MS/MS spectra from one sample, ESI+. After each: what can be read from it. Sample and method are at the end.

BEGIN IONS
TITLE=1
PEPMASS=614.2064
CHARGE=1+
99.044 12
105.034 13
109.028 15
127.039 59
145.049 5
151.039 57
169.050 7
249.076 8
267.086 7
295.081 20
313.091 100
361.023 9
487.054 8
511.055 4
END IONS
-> Ion C27H36NO15+, likely [M+NH4]+ of C27H32O15; structure open. Estimated probability 0.99. Retention time: 300 s.
Peak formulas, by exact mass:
99.044 C5H7O2+
105.034 C7H5O+
109.028 C6H5O2+
127.039 C6H7O3+
145.049 C6H9O4+
151.039 C8H7O3+
169.050 C8H9O4+
249.076 C13H13O5+
267.086 C13H15O6+
295.081 C14H15O7+
313.091 C14H17O8+
361.023 C9H13O15+
Chance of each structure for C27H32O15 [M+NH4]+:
COc1cc(C(=O)OC2C(O)C(CO)OC2(CO)OC2OC(COC(=O)c3ccccc3)C(O)C(O)C2O)ccc1O (in silico) 9%
COc1cc(C(=O)OCC2OC(OC3OC(COC(=O)c4ccccc4)C(O)C(O)C3O)C(O)C(O)C2O)ccc1O (in silico) 7%
something else 84%

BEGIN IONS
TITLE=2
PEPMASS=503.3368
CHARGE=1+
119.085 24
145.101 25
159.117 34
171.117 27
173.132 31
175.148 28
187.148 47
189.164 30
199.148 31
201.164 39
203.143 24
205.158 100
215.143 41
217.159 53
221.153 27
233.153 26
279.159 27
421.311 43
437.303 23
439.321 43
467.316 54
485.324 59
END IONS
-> Composition C30H47O6+; not identified further. Estimated probability 1.00. Retention time: 297 s.
Peak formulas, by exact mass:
119.085 C9H11+
145.101 C11H13+
159.117 C12H15+
171.117 C13H15+
173.132 C13H17+
175.148 C13H19+
187.148 C14H19+
189.164 C14H21+
199.148 C15H19+
201.164 C15H21+
203.143 C14H19O+
205.158 C14H21O+
215.143 C15H19O+
217.159 C15H21O+
221.153 C14H21O2+
233.153 C15H21O2+
279.159 C16H23O4+
421.311 C29H41O2+
437.303 C29H41O3+
439.321 C29H43O3+
467.316 C30H43O4+
485.324 C30H45O5+

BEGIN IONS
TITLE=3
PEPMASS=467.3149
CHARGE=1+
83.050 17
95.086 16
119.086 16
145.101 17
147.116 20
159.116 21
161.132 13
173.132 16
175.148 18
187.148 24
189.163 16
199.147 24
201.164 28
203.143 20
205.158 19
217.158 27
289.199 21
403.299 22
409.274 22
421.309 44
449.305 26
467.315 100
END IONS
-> Composition C30H43O4+; not identified further. Class: Prenol lipids. Estimated probability 1.00. Retention time: 298 s.
Peak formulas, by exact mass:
83.050 C5H7O+
95.086 C7H11+
119.086 C9H11+
145.101 C11H13+
147.116 C11H15+
159.116 C12H15+
161.132 C12H17+
173.132 C13H17+
175.148 C13H19+
187.148 C14H19+
189.163 C14H21+
199.147 C15H19+
201.164 C15H21+
203.143 C14H19O+
205.158 C14H21O+
217.158 C15H21O+
403.299 C29H39O+
409.274 C27H37O3+
421.309 C29H41O2+
449.305 C30H41O3+
467.315 C30H43O4+ precursor

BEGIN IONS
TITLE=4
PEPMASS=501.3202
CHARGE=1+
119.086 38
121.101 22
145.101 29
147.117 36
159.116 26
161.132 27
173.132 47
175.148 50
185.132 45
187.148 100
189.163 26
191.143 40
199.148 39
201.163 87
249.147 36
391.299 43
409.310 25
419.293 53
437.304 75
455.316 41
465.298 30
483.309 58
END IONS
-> Composition C30H45O6+; not identified further. Class: Prenol lipids. Estimated probability 1.00. Retention time: 301 s.
Peak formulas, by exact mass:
119.086 C9H11+
121.101 C9H13+
145.101 C11H13+
147.117 C11H15+
159.116 C12H15+
161.132 C12H17+
173.132 C13H17+
175.148 C13H19+
185.132 C14H17+
187.148 C14H19+
189.163 C14H21+
191.143 C13H19O+
199.148 C15H19+
201.163 C15H21+
249.147 C15H21O3+
391.299 C28H39O+
409.310 C28H41O2+
419.293 C29H39O2+
437.304 C29H41O3+
455.316 C29H43O4+
465.298 C30H41O4+
483.309 C30H43O5+

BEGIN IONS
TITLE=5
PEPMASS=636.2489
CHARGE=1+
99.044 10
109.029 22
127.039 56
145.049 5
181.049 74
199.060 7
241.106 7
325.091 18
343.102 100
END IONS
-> Ion C27H42NO16+, likely [M+NH4]+ of C27H38O16; structure open. Estimated probability 0.97. Retention time: 311 s.
Peak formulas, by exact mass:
99.044 C5H7O2+
109.029 C6H5O2+
127.039 C6H7O3+
145.049 C6H9O4+
181.049 C9H9O4+
199.060 C9H11O5+
241.106 C12H17O5+
325.091 C15H17O8+
343.102 C15H19O9+

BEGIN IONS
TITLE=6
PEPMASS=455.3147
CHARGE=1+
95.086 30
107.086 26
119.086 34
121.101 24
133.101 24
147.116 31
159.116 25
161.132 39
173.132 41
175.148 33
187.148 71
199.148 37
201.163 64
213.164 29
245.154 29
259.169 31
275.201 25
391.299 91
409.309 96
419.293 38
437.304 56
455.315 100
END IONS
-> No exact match. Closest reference: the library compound, C=C(C)C1CCC2(C(=O)O)CCC3(C)C(CCC4C5(C)CCC(=O)C(C)(C)C5C(O)CC43C)C12 ([M+H]+ 471.3469), shifted by -16.0313 (-CH4). (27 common, 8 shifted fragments) So [M+H]+ of C29H42O4. The link is tentative. Possibly an in-source product of scan 4. Retention time: 301 s.
Peak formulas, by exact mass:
95.086 C7H11+
107.086 C8H11+
119.086 C9H11+
121.101 C9H13+
133.101 C10H13+
147.116 C11H15+
159.116 C12H15+
161.132 C12H17+
173.132 C13H17+
175.148 C13H19+
187.148 C14H19+
199.148 C15H19+
201.163 C15H21+
213.164 C16H21+
391.299 C28H39O+
419.293 C29H39O2+
437.304 C29H41O3+
455.315 C29H43O4+ precursor

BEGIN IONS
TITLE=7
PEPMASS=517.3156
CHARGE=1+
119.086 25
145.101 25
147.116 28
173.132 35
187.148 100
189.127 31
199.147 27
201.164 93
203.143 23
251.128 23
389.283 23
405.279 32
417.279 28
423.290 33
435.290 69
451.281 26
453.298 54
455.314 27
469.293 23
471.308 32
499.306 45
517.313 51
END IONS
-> Ion C30H45O7+, likely [M+H]+ of C30H44O7; structure open. Estimated probability 0.73. Retention time: 298 s.
Peak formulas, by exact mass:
119.086 C9H11+
145.101 C11H13+
147.116 C11H15+
173.132 C13H17+
187.148 C14H19+
189.127 C13H17O+
199.147 C15H19+
201.164 C15H21+
203.143 C14H19O+
251.128 C14H19O4+
389.283 C28H37O+
405.279 C28H37O2+
417.279 C29H37O2+
423.290 C28H39O3+
435.290 C29H39O3+
453.298 C29H41O4+
455.314 C29H43O4+
469.293 C29H41O5+
471.308 C29H43O5+
499.306 C30H43O6+
517.313 C30H45O7+ precursor

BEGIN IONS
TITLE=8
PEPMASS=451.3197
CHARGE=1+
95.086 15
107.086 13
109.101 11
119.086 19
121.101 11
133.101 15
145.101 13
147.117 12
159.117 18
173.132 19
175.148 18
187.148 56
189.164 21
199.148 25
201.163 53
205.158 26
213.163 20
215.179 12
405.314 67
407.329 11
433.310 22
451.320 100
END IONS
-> Composition C30H43O3+; not identified further. Class: Prenol lipids. Estimated probability 1.00. Retention time: 303 s.
Peak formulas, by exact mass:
95.086 C7H11+
107.086 C8H11+
109.101 C8H13+
119.086 C9H11+
121.101 C9H13+
133.101 C10H13+
145.101 C11H13+
147.117 C11H15+
159.117 C12H15+
173.132 C13H17+
175.148 C13H19+
187.148 C14H19+
189.164 C14H21+
199.148 C15H19+
201.163 C15H21+
205.158 C14H21O+
213.163 C16H21+
215.179 C16H23+
405.314 C29H41O+
407.329 C29H43O+
433.310 C30H41O2+
451.320 C30H43O3+ precursor

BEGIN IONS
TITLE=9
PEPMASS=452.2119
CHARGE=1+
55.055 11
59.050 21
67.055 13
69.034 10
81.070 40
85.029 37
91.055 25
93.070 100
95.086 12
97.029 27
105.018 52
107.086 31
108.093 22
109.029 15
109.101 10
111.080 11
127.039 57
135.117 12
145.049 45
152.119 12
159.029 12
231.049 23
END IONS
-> Ion C19H34NO11+, likely [M+NH4]+ of C19H30O11; structure open. Estimated probability 0.99. Retention time: 294 s.
Peak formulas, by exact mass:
55.055 C4H7+
59.050 C3H7O+
67.055 C5H7+
69.034 C4H5O+
81.070 C6H9+
85.029 C4H5O2+
91.055 C7H7+
93.070 C7H9+
95.086 C7H11+
97.029 C5H5O2+
105.018 C3H5O4+
107.086 C8H11+
109.029 C6H5O2+
109.101 C8H13+
111.080 C7H11O+
127.039 C6H7O3+
135.117 C10H15+
145.049 C6H9O4+
159.029 C6H7O5+
231.049 C9H11O7+

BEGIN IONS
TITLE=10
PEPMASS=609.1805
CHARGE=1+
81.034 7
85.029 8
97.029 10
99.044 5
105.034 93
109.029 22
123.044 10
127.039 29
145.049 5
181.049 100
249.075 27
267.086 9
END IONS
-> Composition C28H33O15+; not identified further. Estimated probability 0.98. Retention time: 294 s.
Peak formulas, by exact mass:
81.034 C5H5O+
85.029 C4H5O2+
97.029 C5H5O2+
99.044 C5H7O2+
105.034 C7H5O+
109.029 C6H5O2+
123.044 C7H7O2+
127.039 C6H7O3+
145.049 C6H9O4+
181.049 C9H9O4+
249.075 C13H13O5+
267.086 C13H15O6+

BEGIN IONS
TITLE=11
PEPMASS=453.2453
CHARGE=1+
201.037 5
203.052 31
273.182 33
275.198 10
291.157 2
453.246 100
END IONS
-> Ion C22H38NaO8+, likely [M+Na]+ of C22H38O8; structure open. Estimated probability 0.95. Retention time: 305 s.
Peak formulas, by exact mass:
201.037 C6H10NaO6+
203.052 C6H12NaO6+
273.182 C16H26NaO2+
275.198 C16H28NaO2+
291.157 C15H24NaO4+
453.246 C22H38NaO8+ precursor

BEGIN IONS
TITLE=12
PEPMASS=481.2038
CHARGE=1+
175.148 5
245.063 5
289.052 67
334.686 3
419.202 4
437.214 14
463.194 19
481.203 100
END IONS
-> Ion C22H34NaO10+, likely [M+Na]+ of C22H34O10; structure open. Estimated probability 0.98. Retention time: 297 s.
Peak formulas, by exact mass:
175.148 C13H19+
245.063 C8H14NaO7+
289.052 C9H14NaO9+
419.202 C21H32NaO7+
437.214 C21H34NaO8+
463.194 C22H32NaO9+
481.203 C22H34NaO10+ precursor
Chance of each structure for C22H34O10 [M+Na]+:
CC1=CC(O)CC(C)(C)C1C=CC(C)OC1OC(COC(=O)CC(=O)O)C(O)C(O)C1O (in silico) 10%
CC1=C(C=CC(C)O)C(C)(C)CC(OC2OC(COC(=O)CC(=O)O)C(O)C(O)C2O)C1 (in silico) 4%
something else 86%

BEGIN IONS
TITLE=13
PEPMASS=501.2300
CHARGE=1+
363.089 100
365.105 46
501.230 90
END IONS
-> Ion C22H38NaO11+, likely [M+Na]+ of C22H38O11; structure open. Estimated probability 0.98. Retention time: 306 s.
Peak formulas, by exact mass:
363.089 C12H20NaO11+
365.105 C12H22NaO11+
501.230 C22H38NaO11+ precursor
Chance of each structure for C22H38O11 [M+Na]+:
C=CC(C)(CCC=C(C)C)OC1OC(COC2OC(CO)C(O)C(O)C2O)C(O)C(O)C1O (in silico) 15%
C=CC(C)(CCC=C(C)C)OC1OC(CO)C(OC2OC(CO)C(O)C(O)C2O)C(O)C1O 7%
Jasminoside N, CC(C)=CCCC(C)=CCOC1OC(COC2OC(CO)C(O)C(O)C2O)C(O)C(O)C1O 5%
something else 73%

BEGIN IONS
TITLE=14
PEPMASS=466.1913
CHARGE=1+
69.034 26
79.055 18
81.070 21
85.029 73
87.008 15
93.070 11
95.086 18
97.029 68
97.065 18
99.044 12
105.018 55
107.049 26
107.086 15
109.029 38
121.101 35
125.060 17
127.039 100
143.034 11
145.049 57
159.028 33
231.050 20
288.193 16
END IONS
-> Ion C19H32NO12+, likely [M+NH4]+ of C19H28O12; structure open. Estimated probability 0.98. Retention time: 305 s.
Peak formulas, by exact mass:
69.034 C4H5O+
79.055 C6H7+
81.070 C6H9+
85.029 C4H5O2+
87.008 C3H3O3+
93.070 C7H9+
95.086 C7H11+
97.029 C5H5O2+
97.065 C6H9O+
99.044 C5H7O2+
105.018 C3H5O4+
107.049 C7H7O+
107.086 C8H11+
109.029 C6H5O2+
121.101 C9H13+
125.060 C7H9O2+
127.039 C6H7O3+
143.034 C6H7O4+
145.049 C6H9O4+
159.028 C6H7O5+
231.050 C9H11O7+

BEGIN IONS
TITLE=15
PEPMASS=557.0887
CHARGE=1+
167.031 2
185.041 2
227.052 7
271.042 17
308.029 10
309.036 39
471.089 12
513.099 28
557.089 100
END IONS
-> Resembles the [M+Na]+ spectrum of Quercetin 3-O-malonylglucoside (O=C(O)CC(=O)OCC1OC(Oc2c(-c3ccc(O)c(O)c3)oc3cc(O)cc(O)c3c2=O)C(O)C(O)C1O, m/z 573.0851); the precursor differs by -O. (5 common, 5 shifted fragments) So [M+Na]+ of C24H22O14. Treat the relationship as a lead only. Retention time: 299 s.
Peak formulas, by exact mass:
167.031 C6H8NaO4+
185.041 C6H10NaO5+
227.052 C8H12NaO6+
271.042 C9H12NaO8+
308.029 C15H9NaO6+•
309.036 C15H10NaO6+
471.089 C21H20NaO11+
513.099 C23H22NaO12+
557.089 C24H22NaO14+ precursor

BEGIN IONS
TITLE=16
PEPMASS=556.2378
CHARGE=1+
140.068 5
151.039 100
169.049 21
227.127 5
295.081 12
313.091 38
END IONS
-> Ion C26H38NO12+, likely [M+NH4]+ of C26H34O12; structure open. Estimated probability 0.98. Retention time: 301 s.
Peak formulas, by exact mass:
151.039 C8H7O3+
169.049 C8H9O4+
227.127 C12H19O4+
295.081 C14H15O7+
313.091 C14H17O8+

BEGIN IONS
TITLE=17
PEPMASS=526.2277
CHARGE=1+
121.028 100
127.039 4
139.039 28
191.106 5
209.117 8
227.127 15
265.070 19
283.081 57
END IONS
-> Ion C25H36NO11+, likely [M+NH4]+ of C25H32O11; structure open. Estimated probability 0.99. Retention time: 299 s.
Peak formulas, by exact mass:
121.028 C7H5O2+
127.039 C6H7O3+
139.039 C7H7O3+
191.106 C12H15O2+
209.117 C12H17O3+
227.127 C12H19O4+
265.070 C13H13O6+
283.081 C13H15O7+
Chance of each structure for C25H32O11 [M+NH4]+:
O=C(O)CC1CCC(=O)C1CC=CCCOC1OC(COC(=O)c2ccc(O)cc2)C(O)C(O)C1O (in silico) 19%
something else 81%

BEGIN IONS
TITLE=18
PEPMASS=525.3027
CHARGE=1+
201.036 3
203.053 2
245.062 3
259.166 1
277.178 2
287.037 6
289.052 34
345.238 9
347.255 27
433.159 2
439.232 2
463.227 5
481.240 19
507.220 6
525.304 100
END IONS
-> Ion C26H46NaO9+, likely [M+Na]+ of C26H46O9; structure open. Estimated probability 0.92. Retention time: 306 s.
Peak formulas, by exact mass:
201.036 C6H10NaO6+
203.053 C6H12NaO6+
245.062 C8H14NaO7+
259.166 C15H24NaO2+
277.178 C15H26NaO3+
287.037 C9H12NaO9+
289.052 C9H14NaO9+
347.255 C20H36NaO3+
481.240 C23H38NaO9+
525.304 C26H46NaO9+ precursor

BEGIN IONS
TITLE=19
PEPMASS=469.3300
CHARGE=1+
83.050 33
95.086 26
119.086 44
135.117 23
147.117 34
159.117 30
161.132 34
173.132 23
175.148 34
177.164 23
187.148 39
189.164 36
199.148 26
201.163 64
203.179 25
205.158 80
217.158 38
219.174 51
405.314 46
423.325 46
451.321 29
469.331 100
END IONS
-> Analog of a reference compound (C=C(C)C1CCC2(C(=O)O)CCC3(C)C(CCC4C5(C)CCC(=O)C(C)(C)C5C(O)CC43C)C12); mass difference -2.0157, -H2. 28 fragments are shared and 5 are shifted. Likely C30H44O4, observed as [M+H]+. Treat the relationship as a lead only. Retention time: 299 s.
Peak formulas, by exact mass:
95.086 C7H11+
119.086 C9H11+
135.117 C10H15+
147.117 C11H15+
159.117 C12H15+
161.132 C12H17+
173.132 C13H17+
175.148 C13H19+
177.164 C13H21+
187.148 C14H19+
189.164 C14H21+
199.148 C15H19+
201.163 C15H21+
203.179 C15H23+
205.158 C14H21O+
217.158 C15H21O+
219.174 C15H23O+
405.314 C29H41O+
451.321 C30H43O3+
469.331 C30H45O4+ precursor

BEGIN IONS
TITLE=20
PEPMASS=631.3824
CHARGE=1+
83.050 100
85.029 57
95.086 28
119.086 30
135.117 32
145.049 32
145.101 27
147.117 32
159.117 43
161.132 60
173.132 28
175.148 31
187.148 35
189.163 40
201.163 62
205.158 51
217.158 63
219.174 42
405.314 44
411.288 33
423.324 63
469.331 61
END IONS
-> Composition C36H55O9+; not identified further. Estimated probability 0.97. Retention time: 299 s.
Peak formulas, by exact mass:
83.050 C5H7O+
85.029 C4H5O2+
95.086 C7H11+
119.086 C9H11+
135.117 C10H15+
145.049 C6H9O4+
145.101 C11H13+
147.117 C11H15+
159.117 C12H15+
161.132 C12H17+
173.132 C13H17+
175.148 C13H19+
187.148 C14H19+
189.163 C14H21+
201.163 C15H21+
205.158 C14H21O+
217.158 C15H21O+
219.174 C15H23O+
405.314 C29H41O+
411.288 C27H39O3+
423.324 C29H43O2+
469.331 C30H45O4+

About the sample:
Sample origin: Thymus praecox
Mass spectrometer: Orbitrap Fusion
Setting: botanical garden, adult live plants
Material: flower
Data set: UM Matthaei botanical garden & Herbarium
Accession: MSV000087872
